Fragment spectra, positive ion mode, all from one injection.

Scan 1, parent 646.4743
89.060	100	C4H9O2+
133.087	42	C6H13O3+
177.114	11
87.044	10	C4H7O2+
85.102	9	C6H13+
117.092	6	C6H13O2+
215.202	5
Result: Ion C31H68NO12+, likely [M+NH4]+ of C31H64O12; structure open. Elutes at 588 s.
Chance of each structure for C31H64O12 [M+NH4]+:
- CCCCCCCCCOCCOCCOCCOCCOCCOCCOCCOCCOCCOCCOCCO: 0.45
- something else: 0.55

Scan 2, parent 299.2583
57.070	100	C4H9+
95.085	51	C7H11+
81.070	44	C6H9+
57.033	40	C3H5O+
69.070	37	C5H9+
71.085	36	C5H11+
109.101	24	C8H13+
67.054	23	C5H7+
83.085	19	C6H11+
299.259	17	precursor
85.101	17	C6H13+
123.117	14	C9H15+
282.280	12
97.101	8	C7H13+
137.133	6	C10H17+
111.117	5	C8H15+
103.075	5	C5H11O2+
85.065	5	C5H9O+
243.232	4	C15H31O2+ loss of C3H4O
89.059	4
Result: Ion formula C18H35O3+; adduct and structure open. Elutes at 576 s.

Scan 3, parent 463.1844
431.158	100	C23H24N2NaO5+ loss of CH4O
273.027	74
74.060	48	C3H8NO+
118.086	29	C5H12NO2+
246.040	17	C12H8NO5+
463.183	10	precursor
274.034	6	C13H8NO6+
331.059	6
346.084	6
Result: Ion C24H28N2NaO6+, likely [M+Na]+ of C24H28N2O6; structure open. This ion alone may not settle the call. Elutes at 578 s.

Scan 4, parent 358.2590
130.050	100	C5H8NO3+
148.060	79	C5H10NO4+
84.044	70	C4H6NO+
102.055	30	C4H8NO2+
81.070	8	C6H9+
95.085	6	C7H11+
69.070	5
97.101	4	C7H13+
Result: [M+H]+ of C19H35NO5; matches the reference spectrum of CCCCCCCCCCCCCC(=O)NC(CCC(=O)O)C(=O)O. Chain isomers are possible. Elutes at 600 s.

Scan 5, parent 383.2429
125.096	100	C8H13O+
181.123	83	C11H17O2+
93.070	75	C7H9+
167.107	69	C10H15O2+
107.086	65	C8H11+
111.081	57	C7H11O+
81.070	57	C6H9+
121.101	41	C9H13+
125.060	40	C7H9O2+
143.071	38	C7H11O3+
67.054	37	C5H7+
83.049	31	C5H7O+
83.085	28	C6H11+
69.033	27	C4H5O+
79.054	24	C6H7+
97.101	23	C7H13+
163.113	18	C11H15O+
135.117	18	C10H15+
139.112	15	C9H15O+
69.070	14	C5H9+
185.118	13	C10H17O3+
149.096	7	C10H13O+
95.086	7	C7H11+
92.954	6
85.065	6	C5H9O+
97.065	6	C6H9O+
232.049	6
71.049	6	C4H7O+
Result: Ion C21H35O6+, likely [M+H]+ of C21H34O6; structure open. Elutes at 582 s.

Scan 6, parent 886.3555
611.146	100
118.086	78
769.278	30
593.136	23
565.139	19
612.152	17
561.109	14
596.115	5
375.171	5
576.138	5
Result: Unknown. Elutes at 594 s.

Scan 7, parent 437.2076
268.084	100	C15H12N2O3+•
236.058	72	C14H8N2O2+•
208.063	61	C13H8N2O+•
387.171	25	C24H23N2O3+ loss of CH6O2
209.071	24	C13H9N2O+
437.207	20	precursor
237.066	18	C14H9N2O2+
240.090	18	C14H12N2O2+•
267.077	16	C15H11N2O3+
359.175	13	C23H23N2O2+ loss of C2H6O3
251.082	11	C15H11N2O2+
419.197	11	C25H27N2O4+ loss of H2O
253.061	11	C14H9N2O3+
95.085	10	C7H11+
290.105	7
324.111	7
405.182	7
327.149	6	C22H19N2O+
277.098	6	C17H13N2O2+
269.093	6	C15H13N2O3+
360.184	5
240.053	5
335.103	5	C19H15N2O4+
276.089	5
254.069	5
355.145	4	C23H19N2O2+ loss of C2H10O3
224.058	4
345.160	4	C22H21N2O2+ loss of C3H8O3
Result: Ion C25H29N2O5+, likely [M+H]+ of C25H28N2O5; structure open. Elutes at 598 s.
Chance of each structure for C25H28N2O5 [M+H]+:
- COC(=O)c1cccc2nc3c(C(O)C(CCCC=C(C)C)C(=O)OC)cccc3nc12 (in silico): 0.18
- CC=C(C)CCCC(C(=O)OC)C(O)c1cccc2nc3c(C(=O)OC)cccc3nc12 (in silico): 0.03
- something else: 0.79

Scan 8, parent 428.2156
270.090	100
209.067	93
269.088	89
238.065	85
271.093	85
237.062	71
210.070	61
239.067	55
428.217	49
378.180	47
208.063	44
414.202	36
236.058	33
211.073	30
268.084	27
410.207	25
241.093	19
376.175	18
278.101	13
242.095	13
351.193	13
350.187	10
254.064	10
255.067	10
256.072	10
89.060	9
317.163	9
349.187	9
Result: Unassigned. Elutes at 609 s.

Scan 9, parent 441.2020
359.139	100	C22H19N2O3+ loss of C2H10O3
333.160	31	C21H21N2O2+
331.144	22	C21H19N2O2+
341.129	14	C22H17N2O2+
251.045	13
351.170	9	C21H23N2O3+ loss of C3H6O3
377.150	9	C22H21N2O4+ loss of C2H8O2
409.176	8	C23H25N2O5+ loss of CH4O
441.202	8	precursor
249.066	7	C15H9N2O2+
289.061	5
261.066	5
237.066	5	C14H9N2O2+
253.061	5	C14H9N2O3+
391.165	5	C23H23N2O4+ loss of CH6O2
284.080	4
300.262	4
Result: Ion C24H29N2O6+, likely [M+H]+ of C24H28N2O6; structure open. Elutes at 577 s.

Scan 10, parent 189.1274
119.086	100	C9H11+ loss of C4H6O
147.081	70	C10H11O+ loss of C3H6
189.128	56	precursor
174.104	39	C12H14O+•
133.101	33	C10H13+ loss of C3H4O
105.070	32	C8H9+ loss of C5H8O
159.081	27	C11H11O+ loss of C2H6
161.133	20	C12H17+ loss of CO
91.054	19	C7H7+ loss of C6H10O
55.054	18	C4H7+
135.081	17	C9H11O+ loss of C4H6
67.054	15	C5H7+
161.096	13	C11H13O+ loss of C2H4
160.089	13	C11H12O+•
121.065	12	C8H9O+ loss of C5H8
79.054	10	C6H7+
131.086	10	C10H11+ loss of C3H6O
156.094	9
145.065	8	C10H9O+ loss of C3H8
81.070	7	C6H9+
69.033	6	C4H5O+
117.070	6	C9H9+ loss of C4H8O
171.117	6	C13H15+ loss of H2O
107.086	5	C8H11+ loss of C5H6O
93.070	5	C7H9+ loss of C6H8O
121.101	5	C9H13+ loss of C4H4O
69.070	4	C5H9+
129.070	4	C10H9+ loss of C3H8O
Result: Ion formula C13H17O+; adduct and structure open. Elutes at 599 s.

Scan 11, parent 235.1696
57.070	100	C4H9+
235.169	40	precursor
179.107	33	C11H15O2+ loss of C4H8
123.044	5	C7H7O2+
Result: Ion formula C15H23O2+; adduct and structure open. Elutes at 598 s.

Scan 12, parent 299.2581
57.070	100	C4H9+
57.033	46	C3H5O+
95.085	46	C7H11+
81.070	43	C6H9+
71.085	39	C5H11+
69.070	35	C5H9+
109.101	24	C8H13+
67.054	22	C5H7+
83.085	21	C6H11+
299.258	20	precursor
85.101	13	C6H13+
97.101	13	C7H13+
123.117	11	C9H15+
243.232	5	C15H31O2+ loss of C3H4O
75.045	4
137.133	4	C10H17+
118.977	4
111.116	4	C8H15+
Result: Ion formula C18H35O3+; adduct and structure open. Elutes at 604 s.

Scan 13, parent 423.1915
268.084	100	C15H12N2O3+•
236.058	77	C14H8N2O2+•
208.063	68	C13H8N2O+•
373.155	45	C23H21N2O3+ loss of CH6O2
345.160	25	C22H21N2O2+ loss of C2H6O3
423.192	23	precursor
240.090	16	C14H12N2O2+•
251.081	16	C15H11N2O2+
209.071	15	C13H9N2O+
237.066	12	C14H9N2O2+
267.076	10	C15H11N2O3+
409.176	10	C23H25N2O5+ loss of CH2
290.105	10
405.181	9	C24H25N2O4+ loss of H2O
313.134	8	C21H17N2O+
391.165	7	C23H23N2O4+ loss of CH4O
253.061	7	C14H9N2O3+
335.103	7	C19H15N2O4+ loss of C5H12O
277.097	7	C17H13N2O2+
304.084	6
276.090	6
269.092	6	C15H13N2O3+
331.144	6	C21H19N2O2+ loss of C3H8O3
95.085	5	C7H11+
341.128	5	C22H17N2O2+ loss of C2H10O3
346.167	5
81.070	4	C6H9+
254.069	4
Result: Ion C24H27N2O5+, likely [M+H]+ of C24H26N2O5; structure open. Likely class: Diazanaphthalenes. Elutes at 580 s.

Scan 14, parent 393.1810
361.154	100	C22H21N2O3+ loss of CH4O
276.089	26	C17H12N2O2+•
251.082	24	C15H11N2O2+
333.160	22	C21H21N2O2+ loss of C2H4O2
218.084	15	C15H10N2+•
303.149	14	C20H19N2O+ loss of C3H6O3
277.097	13	C17H13N2O2+
393.181	10	precursor
269.092	4	C15H13N2O3+
193.076	4	C13H9N2+
Result: Ion C23H25N2O4+, likely [M+H]+ of C23H24N2O4; structure open. Elutes at 586 s.

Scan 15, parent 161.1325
119.085	100	C9H11+ loss of C3H6
133.101	60	C10H13+ loss of C2H4
105.070	54	C8H9+ loss of C4H8
78.930	52
161.133	36	precursor
55.054	29	C4H7+
91.054	28	C7H7+ loss of C5H10
96.941	25
119.957	23
131.086	12	C10H11+ loss of C2H6
69.070	10	C5H9+ loss of C7H8
93.070	8	C7H9+ loss of C5H8
117.070	8	C9H9+ loss of C3H8
79.054	8	C6H7+ loss of C6H10
121.101	7	C9H13+ loss of C3H4
107.085	7	C8H11+ loss of C4H6
61.928	6
81.070	5	C6H9+ loss of C6H8
Result: Ion formula C12H17+; adduct and structure open. Elutes at 600 s.

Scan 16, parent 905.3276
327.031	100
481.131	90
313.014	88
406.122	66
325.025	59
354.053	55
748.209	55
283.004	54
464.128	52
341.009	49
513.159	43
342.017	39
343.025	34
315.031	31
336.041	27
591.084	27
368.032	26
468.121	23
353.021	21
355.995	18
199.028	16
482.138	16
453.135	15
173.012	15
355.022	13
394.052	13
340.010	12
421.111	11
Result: Unknown. Elutes at 603 s.

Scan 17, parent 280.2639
95.085	100	C7H11+
81.070	98	C6H9+
67.054	69	C5H7+
109.101	61	C8H13+
69.070	52	C5H9+
83.085	39	C6H11+
57.070	34	C4H9+
97.101	32	C7H13+
93.070	26	C7H9+
133.101	25	C10H13+
107.085	25	C8H11+
121.101	23	C9H13+
220.061	19
147.117	18	C11H15+
79.054	17	C6H7+
123.117	17	C9H15+
161.132	16
114.091	16	C6H12NO+
91.054	16	C7H7+
111.080	16	C7H11O+
119.086	15	C9H11+
245.227	14	C18H29+ loss of H2O + NH3
100.076	13	C5H10NO+
135.117	13	C10H15+
105.070	11	C8H9+
97.065	11	C6H9O+
86.060	10	C4H8NO+
71.085	10	C5H11+
Result: Ion formula C18H34NO+; adduct and structure open. Elutes at 592 s.

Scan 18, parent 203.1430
83.049	100	C5H7O+
107.085	13	C8H11+ loss of C6H8O
203.143	11	precursor
55.054	10	C4H7+
119.085	9	C9H11+ loss of C5H8O
105.070	7	C8H9+ loss of C6H10O
79.054	6	C6H7+
121.101	6	C9H13+ loss of C5H6O
91.054	6	C7H7+
133.101	5	C10H13+ loss of C4H6O
95.049	5	C6H7O+
161.096	5	C11H13O+ loss of C3H6
67.054	4	C5H7+
Result: Ion formula C14H19O+; adduct and structure open. Elutes at 574 s.

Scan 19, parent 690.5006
89.060	100	C4H9O2+
133.087	44	C6H13O3+
177.114	11
87.044	10	C4H7O2+
117.091	8	C6H13O2+
85.101	8	C6H13+
218.129	4
181.008	4
Result: Ion C33H72NO13+, likely [M+NH4]+ of C33H68O13; structure open. Elutes at 589 s.
Chance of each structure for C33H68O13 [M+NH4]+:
- CCCCCCCCCOCCOCCOCCOCCOCCOCCOCCOCCOCCOCCOCCOCCO: 0.53
- something else: 0.47

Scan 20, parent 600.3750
89.059	100	C4H9O2+
181.123	78	C11H17O2+
133.086	67	C6H13O3+
167.107	50	C10H15O2+
199.133	35	C11H19O3+
125.096	35	C8H13O+
415.257	33	C21H37NO7+•
185.117	23	C10H17O3+
143.070	21	C7H11O3+
165.091	19	C10H13O2+
121.101	19	C9H13+
183.102	17	C10H15O3+
383.245	16
177.112	15	C8H17O4+
111.080	15	C7H11O+
201.112	14	C10H17O4+
81.070	12	C6H9+
93.069	11	C7H9+
125.059	10	C7H9O2+
367.213	9
371.230	9
107.085	9	C8H11+
95.085	8	C7H11+
123.080	8	C8H11O+
127.075	6	C7H11O2+
87.044	6	C4H7O2+
135.117	5	C10H15+
163.112	5	C11H15O+
Result: Ion formula C31H54NO10+; adduct and structure open. Elutes at 594 s.

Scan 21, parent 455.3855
70.065	100	C4H8N+
114.055	42	C5H8NO2+
455.386	27	precursor
129.139	26	C7H17N2+
84.081	20	C5H10N+
411.396	20
112.076	18	C6H10NO+
130.123	17	C7H16NO+
126.091	15	C7H12NO+
71.049	11	C4H7O+
173.129	9	C8H17N2O2+
352.322	8	C22H42NO2+
174.113	7	C8H16NO3+
171.149	7	C9H19N2O+
282.280	4
Result: Ion formula C26H51N2O4+; adduct and structure open. Elutes at 577 s.

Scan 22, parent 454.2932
315.280	100
313.274	33	C19H37O3+
314.278	19
89.059	17	C4H9O2+
133.086	8	C6H13O3+
284.286	7
155.011	6	C3H8O5P+
95.085	6	C7H11+
81.070	4	C6H9+
Result: lysophosphatidylethanolamine; LPE 16:0; C21H44NO7P; [M+H]+. Elutes at 611 s.

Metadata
Organism: Amycolatopsis japonicum
Instrument: Orbitrap ID-X
Preparation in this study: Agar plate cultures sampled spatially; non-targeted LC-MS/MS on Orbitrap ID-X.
Genotype: EDDS gene deletion mutant
Setting: agar plate
Study: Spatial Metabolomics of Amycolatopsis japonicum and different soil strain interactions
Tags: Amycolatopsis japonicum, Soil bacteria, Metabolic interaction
